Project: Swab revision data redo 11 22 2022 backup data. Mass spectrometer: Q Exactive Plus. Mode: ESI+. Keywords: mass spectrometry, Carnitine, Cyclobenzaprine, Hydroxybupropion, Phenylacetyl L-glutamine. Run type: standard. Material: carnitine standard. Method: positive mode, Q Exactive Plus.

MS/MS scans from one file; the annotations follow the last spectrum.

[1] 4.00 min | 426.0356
strong (>30%): 108.045 [C6H6NO+] 156.011 [C6H6NO2S+] 329.026 [C10H11N5O4S2+•]
medium (5-30%): 68.050 [C4H6N+] 92.050 [C6H6N+] 93.058 116.028 [C3H6N3S+] 156.081 [C11H10N+] 183.092 311.014 [C10H9N5O3S2+•] 426.036 [C15H16N5O4S3+ precursor]
weak (<5%): 65.039 110.060 140.016 166.065 182.084
[2] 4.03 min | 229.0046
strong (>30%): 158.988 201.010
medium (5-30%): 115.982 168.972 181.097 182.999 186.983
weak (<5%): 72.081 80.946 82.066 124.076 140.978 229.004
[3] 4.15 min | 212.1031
strong (>30%): 124.087 [C6H10N3+] 212.105 [C9H14N3O3+ precursor]
medium (5-30%): 70.066 [C4H8N+] 72.081 [C4H10N+] 81.070 [C6H9+] 82.066 [C5H8N+] 93.070 [C7H9+] 98.061 [C5H8NO+] 98.097 [C6H12N+] 109.076 [C6H9N2+] 110.061 [C6H8NO+] 114.066 [C4H8N3O+] 120.045 [C7H6NO+] 122.060 [C7H8NO+] 126.966 166.098 [C8H12N3O+] 166.122 170.093 [C7H12N3O2+] 184.076 185.071 194.093 [C9H12N3O2+] 194.117
[4] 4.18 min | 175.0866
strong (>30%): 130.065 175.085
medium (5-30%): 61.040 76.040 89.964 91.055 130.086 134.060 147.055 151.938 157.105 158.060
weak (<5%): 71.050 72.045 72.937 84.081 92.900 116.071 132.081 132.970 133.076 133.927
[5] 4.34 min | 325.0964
strong (>30%): 108.045 [C6H6NO+] 142.061 [C5H8N3O2+] 156.011 [C6H6NO2S+] 325.096 [C13H17N4O4S+ precursor]
medium (5-30%): 65.039 [C5H5+] 68.050 [C4H6N+] 92.050 [C6H6N+] 170.093 [C7H12N3O2+] 231.088 297.065
weak (<5%): 70.906 81.918 99.056 110.060 [C6H8NO+] 140.045 141.053 159.914 172.011 173.058 216.064 232.039
[6] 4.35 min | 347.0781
strong (>30%): 347.078 [C13H16N4NaO4S+ precursor]
medium (5-30%): 113.060 [C6H9O2+]
weak (<5%): 53.989 108.842 250.903 260.071
[7] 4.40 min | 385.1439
strong (>30%): 198.103 200.118 [C12H14N3+] 214.097 [C12H12N3O+] 385.144 [C18H21N6O2S+ precursor]
medium (5-30%): 124.087 [C6H10N3+] 186.103 [C11H12N3+] 204.044
weak (<5%): 95.061 122.071 125.071 197.095 199.111 262.065 [C12H12N3O2S+] 319.166 [C18H19N6+]
[8] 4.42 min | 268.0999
strong (>30%): 96.081 [C6H10N+]
medium (5-30%): 65.039 [C5H5+] 69.071 [C5H9+] 91.055 [C7H7+] 109.065 [C7H9O+] 119.061 136.062 155.016 [C7H7O2S+] 268.101 [C13H18NO3S+ precursor]
weak (<5%): 55.055 [C4H7+] 79.055 [C6H7+]
[9] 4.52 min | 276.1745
strong (>30%): 216.093 [C17H12+•] 276.174 [C20H22N+ precursor]
medium (5-30%): 58.066 [C3H8N+ dimethyliminium] 84.081 [C5H10N+] 115.055 [C9H7+] 191.085 [C15H11+] 205.101 [C16H13+ (*C=C1c2ccccc2C=Cc2ccccc21)] 215.085 231.117 [C18H15+]
weak (<5%): 103.055 [C8H7+] 117.070 [C9H9+] 153.070 [C12H9+] 155.086 [C12H11+] 190.078 202.078 203.085 [C16H11+ (*C=C1c2ccccc2C=Cc2ccccc21)] 204.093 215.106 216.072 228.093 229.101 233.132 [C18H17+]
[10] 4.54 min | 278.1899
strong (>30%): 91.055 [C7H7+ benzyl/tropylium] 105.070 [C8H9+] 117.070 [C9H9+] 233.132 [C18H17+] 278.190 [C20H24N+ precursor]
medium (5-30%): 58.066 [C3H8N+ dimethyliminium] 84.081 [C5H10N+] 115.054 [C9H7+] 129.070 [C10H9+] 155.085 [C12H11+] 178.078 179.085 [C14H11+] 191.085 [C15H11+] 203.085 204.093 205.101 [C16H13+ (*C=C1c2ccccc2CCc2ccccc21)] 218.109 [C17H14+•]
weak (<5%): 79.055 [C6H7+] 103.055 [C8H7+] 141.070 [C11H9+] 192.093 193.101 [C15H13+]
[11] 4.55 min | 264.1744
strong (>30%): 91.055 [C7H7+ benzyl/tropylium] 105.070 [C8H9+] 117.070 [C9H9+] 233.132 [C18H17+] 264.174 [C19H22N+ precursor]
medium (5-30%): 70.066 [C4H8N+] 129.070 [C10H9+] 155.086 [C12H11+] 178.077 [C14H10+•] 179.085 [C14H11+] 191.085 [C15H11+] 203.085 204.093 205.101 [C16H13+ (*C=C1c2ccccc2CCc2ccccc21)] 218.109 [C17H14+•]
weak (<5%): 79.055 [C6H7+] 115.054 [C9H7+] 141.070 [C11H9+] 153.070 [C12H9+] 192.093 193.102 [C15H13+] 217.101
[12] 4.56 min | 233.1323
strong (>30%): 91.055 [C7H7+] 105.070 [C8H9+] 233.132 [C18H17+ precursor]
medium (5-30%): 117.070 [C9H9+] 155.085 [C12H11+] 178.078 [C14H10+•] 191.085 [C15H11+] 203.085 [C16H11+] 204.093 [C16H12+•] 205.101 [C16H13+] 218.109 [C17H14+•]
weak (<5%): 103.055 115.054 [C9H7+] 129.070 [C10H9+] 141.070 [C11H9+] 179.085 190.078 192.093 217.101 [C17H13+] 231.117
[13] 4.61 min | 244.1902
strong (>30%): 226.180 [C13H24NO2+]
medium (5-30%): 55.055 [C4H7+] 57.071 [C4H9+] 67.055 [C5H7+] 69.071 [C5H9+] 81.070 [C6H9+] 83.086 [C6H11+] 93.070 [C7H9+] 95.086 [C7H11+] 97.102 [C7H13+] 107.086 [C8H11+] 121.101 [C9H13+] 163.148 [C12H19+] 173.132 [C13H17+] 180.175 [C12H22N+] 181.159 [C12H21O+] 208.169 [C13H22NO+]
weak (<5%): 72.081 97.065 100.076 177.968 198.185
[14] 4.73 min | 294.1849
strong (>30%): 91.055 [C7H7+] 105.070 [C8H9+] 117.070 [C9H9+] 191.085 [C15H11+] 233.132 [C18H17+] 294.185 [C20H24NO+ precursor]
medium (5-30%): 129.070 [C10H9+] 155.086 [C12H11+] 178.078 179.086 [C14H11+] 203.086 204.093 205.101 [C16H13+] 218.109 [C17H14+•]
weak (<5%): 58.066 103.055 115.055 [C9H7+] 141.070 192.093 217.102
[15] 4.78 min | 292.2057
strong (>30%): 91.055 [C7H7+] 105.070 [C8H9+] 117.070 [C9H9+] 233.132 [C18H17+] 292.206 [C21H26N+ precursor]
medium (5-30%): 72.081 [C4H10N+] 98.097 [C6H12N+] 129.070 [C10H9+] 155.086 [C12H11+] 191.086 [C15H11+] 205.101 [C16H13+] 218.109 [C17H14+•]
weak (<5%): 79.055 [C6H7+] 84.081 115.055 [C9H7+] 141.070 [C11H9+] 178.078 [C14H10+•] 179.085 [C14H11+] 192.093 193.101 [C15H13+] 203.086 204.093 [C16H12+•]
[16] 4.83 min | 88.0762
strong (>30%): 88.076 [C4H10NO+ precursor]
medium (5-30%): 70.066 [C4H8N+]
weak (<5%): 53.039 [C4H5+] 57.070 58.066 [C3H8N+] 60.045 [C2H6NO+] 68.050 71.050 [C4H7O+] 71.086
[17] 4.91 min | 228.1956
strong (>30%): 55.055 [C4H7+] 67.055 [C5H7+] 69.071 [C5H9+] 81.070 [C6H9+] 83.086 [C6H11+] 95.086 [C7H11+] 109.102 [C8H13+] 175.148 [C13H19+]
medium (5-30%): 79.055 [C6H7+] 97.101 [C7H13+] 111.080 [C7H11O+] 119.086 [C9H11+] 123.117 [C9H15+] 133.101 [C10H13+] 147.116 [C11H15+] 157.992 182.064 184.965 193.159 [C13H21O+] 200.013 211.169 [C13H23O2+] 228.195 [C13H26NO2+ precursor]
[18] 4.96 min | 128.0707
strong (>30%): 57.045 82.066 [C5H8N+] 86.061 [C4H8NO+] 100.076 [C5H10NO+] 128.071 [C6H10NO2+ precursor]
medium (5-30%): 55.055 [C4H7+] 58.030 [C2H4NO+] 58.066 [C3H8N+] 69.034 [C4H5O+] 72.045 [C3H6NO+] 83.086 86.097 110.060 [C6H8NO+] 111.056
weak (<5%): 67.055 [C5H7+] 71.061 72.081 [C4H10N+] 74.072 84.081 [C5H10N+] 93.070 110.097 111.044 [C6H7O2+]
[19] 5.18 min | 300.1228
strong (>30%): 268.096 [C16H14NO3+]
medium (5-30%): 184.112 [C13H14N+] 212.107 [C14H14NO+] 286.107 [C16H16NO4+]
[20] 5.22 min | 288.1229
strong (>30%): 242.081 [C14H12NO3+]
medium (5-30%): 158.096 [C11H12N+] 186.091 [C12H12NO+] 260.091 [C14H14NO4+]
weak (<5%): 82.067
[21] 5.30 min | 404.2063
strong (>30%): 105.070 [C8H9+] 121.065 [C8H9O+]
medium (5-30%): 69.034 [C4H5O+] 93.070 [C7H9+] 147.065 [C6H11O4+]
weak (<5%): 57.034 83.050 [C5H7O+] 85.029 [C4H5O2+] 91.055 111.044 119.049 129.055 [C6H9O3+] 267.122 387.179
[22] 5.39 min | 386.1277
strong (>30%): 229.108 [C12H13N4O+] 386.128 [C18H20N5O3S+ precursor]
medium (5-30%): 106.065 [C7H8N+] 108.045 [C6H6NO+] 156.011 [C6H6NO2S+] 215.093 [C11H11N4O+] 230.116 [C12H14N4O+•] 231.124 [C12H15N4O+]
weak (<5%): 71.092 92.050 [C6H6N+] 110.060 [C6H8NO+] 125.059 133.076 [C8H9N2+] 153.077 157.048 162.102 202.097 [C11H12N3O+] 214.085 245.103 293.071 [C12H13N4O3S+] 311.079 320.150
[23] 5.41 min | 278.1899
strong (>30%): 91.055 [C7H7+ benzyl/tropylium] 105.070 [C8H9+] 278.190 [C20H24N+ precursor]
medium (5-30%): 84.081 [C5H10N+] 117.070 [C9H9+] 129.070 [C10H9+] 155.085 [C12H11+] 179.085 [C14H11+] 191.085 [C15H11+] 205.101 [C16H13+ (*C=C1c2ccccc2CCc2ccccc21)] 218.109 [C17H14+•] 233.132 [C18H17+]
weak (<5%): 58.066 [C3H8N+ dimethyliminium] 103.055 [C8H7+] 115.054 [C9H7+] 141.070 [C11H9+] 178.078 [C14H10+•] 192.093 193.102 [C15H13+] 203.086 204.094 [C16H12+•] 217.101
[24] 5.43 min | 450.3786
strong (>30%): 256.263 [C16H34NO+] 450.378 [C24H52NO6+ precursor]
medium (5-30%): 70.066 [C4H8N+] 88.076 [C4H10NO+] 102.091 [C5H12NO+] 300.290 [C18H38NO2+] 388.343 [C22H46NO4+]
weak (<5%): 50.042 57.071 [C4H9+] 65.973 146.117 [C7H16NO2+] 178.214 211.185 220.221 432.366
[25] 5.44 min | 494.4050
strong (>30%): 256.263 [C16H34NO+] 494.405 [C26H56NO7+ precursor]
medium (5-30%): 70.066 [C4H8N+] 86.097 [C5H12N+] 88.076 [C4H10NO+] 102.092 [C5H12NO+] 300.290 [C18H38NO2+] 344.316 [C20H42NO3+] 388.343 [C22H46NO4+]
weak (<5%): 54.934 57.071 [C4H9+] 58.066 [C3H8N+] 71.086 [C5H11+] 114.091 [C6H12NO+] 132.102 [C6H14NO2+] 146.118 [C7H16NO2+] 212.238 [C14H30N+] 279.075 393.904 395.055 432.366 476.396 [C26H54NO6+]

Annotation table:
1 (426.0356): C15H16N5O4S3+; most likely C15H15N5O4S3 as [M+H]+. No structure assigned.
Chance of each structure for C15H15N5O4S3 [M+H]+: Cc1nnc(NS(=O)(=O)c2ccc(NS(=O)(=O)c3ccc(N)cc3)cc2)s1 (in silico) (22%) | other (78%)
2 (229.0046): Unknown.
3 (212.1031): Best formula C9H13N3O3 as [M+H]+; not identified further.
4 (175.0866): Unassigned.
5 (325.0964): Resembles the [M+H]+ spectrum of sulfacytine (CCn1ccc(NS(=O)(=O)c2ccc(N)cc2)nc1=O, m/z 295.0859); the precursor differs by +CH2O. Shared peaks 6, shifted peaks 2. So [M+H]+ of C13H16N4O4S. The scaffold is a hypothesis.
6 (347.0781): C13H16N4NaO4S+; most likely C13H16N4O4S as [M+Na]+. No structure assigned. This ion alone may not settle the call.
7 (385.1439): C18H21N6O2S+; most likely C18H20N6O2S as [M+H]+. No structure assigned. Class: Benzene and substituted derivatives.
Chance of each structure for C18H20N6O2S [M+H]+: Cc1cc(C)nc(Nc2ccc(S(=O)(=O)Nc3nc(C)cc(C)n3)cc2)n1 (in silico) (23%) | other (77%)
8 (268.0999): C13H18NO3S+; most likely C13H17NO3S as [M+H]+. No structure assigned.
Chance of each structure: 5-cyanopentyl 4-methylbenzenesulfonate, Cc1ccc(S(=O)(=O)OCCCCCC#N)cc1 as [M+H]+ (30%) | (cyclohexylideneamino) 4-methylbenzenesulfonate, Cc1ccc(S(=O)(=O)ON=C2CCCCC2)cc1 as [M+H]+ (7%) | 6-[(4-methylphenyl)sulfonylamino]hexanoic acid, Cc1ccc(S(=O)(=O)NCCCCCC(=O)O)cc1 as [M+H-H2O]+ (3%) | other (60%)
9 (276.1745): cyclobenzaprine, C20H21N, [M+H]+, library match (level 2). SMILES c12ccccc1C(=CCCN(C)C)c1ccccc1C=C2
10 (278.1899): [M+H]+ of Amitriptyline (C20H23N); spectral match. CN(C)CCC=C1c2ccccc2CCc2ccccc21
11 (264.1744): Level 2: Nortriptyline | C19H21N | [M+H]+ | CNCCC=C1c2ccccc2CCc2ccccc21
12 (233.1323): The ion is C18H17+.
13 (244.1902): C13H26NO3+; most likely C13H25NO3 as [M+H]+. No structure assigned.
Chance of each structure for C13H25NO3 [M+H]+: 13-amino-13-oxotridecanoic acid, NC(=O)CCCCCCCCCCCC(=O)O (in silico) (21%) | other (79%)
14 (294.1849): The ion is C20H24NO+. Class: Dibenzocycloheptenes.
15 (292.2057): Level 3: related to the [M+H]+ ion of Nortriptyline, CNCCC=C1c2ccccc2CCc2ccccc21, with +C2H4 (+28.0313 Da). 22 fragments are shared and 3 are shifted. Formula C21H25N, [M+H]+.
16 (88.0762): The ion is C4H10NO+. Estimated probability 0.91.
17 (228.1956): The ion is C13H26NO2+.
18 (128.0707): The ion is C6H10NO2+.
19 (300.1228): C17H18NO4+; most likely C17H17NO4 as [M+H]+. No structure assigned.
Chance of each structure for C17H17NO4 [M+H]+: COC(=O)c1cc2cc3c4c(c2oc1=O)CCCN4CCC3 (in silico) (17%) | COC(=O)c1cc2c([nH]c1=O)-c1cc(C)ccc1OCC2C (8%) | other (75%)
20 (288.1229): C16H18NO4+; most likely C16H17NO4 as [M+H]+. No structure assigned. Estimated probability 0.96.
21 (404.2063): C22H30NO6+; most likely C22H26O6 as [M+NH4]+. No structure assigned. Estimated probability 0.97.
Chance of each structure for C22H26O6 [M+NH4]+: Cc1ccc(C2OC3COC(c4ccc(C)cc4)OC3C(C(O)CO)O2)cc1 (47%) | Cc1ccc(C2OCC(C(O)C(O)C3COC(c4ccc(C)cc4)O3)O2)cc1 (9%) | Cc1ccccc1C1OC2COC(c3ccccc3C)OC2C(C(O)CO)O1 (4%) | Cc1ccc(C2OCC(C3OC(c4ccc(C)cc4)OC3C(O)CO)O2)cc1 (3%) | other (37%)
22 (386.1277): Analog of Sulfapyrazole (Cc1cc(NS(=O)(=O)c2ccc(N)cc2)n(-c2ccccc2)n1); mass difference +57.0215, +C2H3NO. (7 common, 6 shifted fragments) Likely C18H19N5O3S, observed as [M+H]+. The scaffold is a hypothesis.
23 (278.1899): Neutral formula C20H23N ([M+H]+); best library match Amitriptyline, SMILES CN(C)CCC=C1c2ccccc2CCc2ccccc21.
24 (450.3786): C24H52NO6+; most likely C24H51NO6 as [M+H]+. No structure assigned. Estimated probability 0.92.
Chance of each structure for C24H51NO6 [M+H]+: CCCCCCCCCCCCN(CCOCCOCCO)CCOCCOCCO (16%) | CCCCCCCCCCCCN(CCOCCO)CCOCCOCCOCCO (in silico) (15%) | other (69%)
25 (494.4050): C26H56NO7+; most likely C26H55NO7 as [M+H]+. No structure assigned.
Chance of each structure for C26H55NO7 [M+H]+: CCCCCCCCCCCCN(CCOCCO)CCOCCOCCOCCOCCO (in silico) (9%) | CCCCCCCCCCCCN(CCOCCOCCO)CCOCCOCCOCCO (in silico) (5%) | CCCCCCCCCCCCN(CCO)CCOCCOCCOCCOCCOCCO (in silico) (3%) | other (83%)
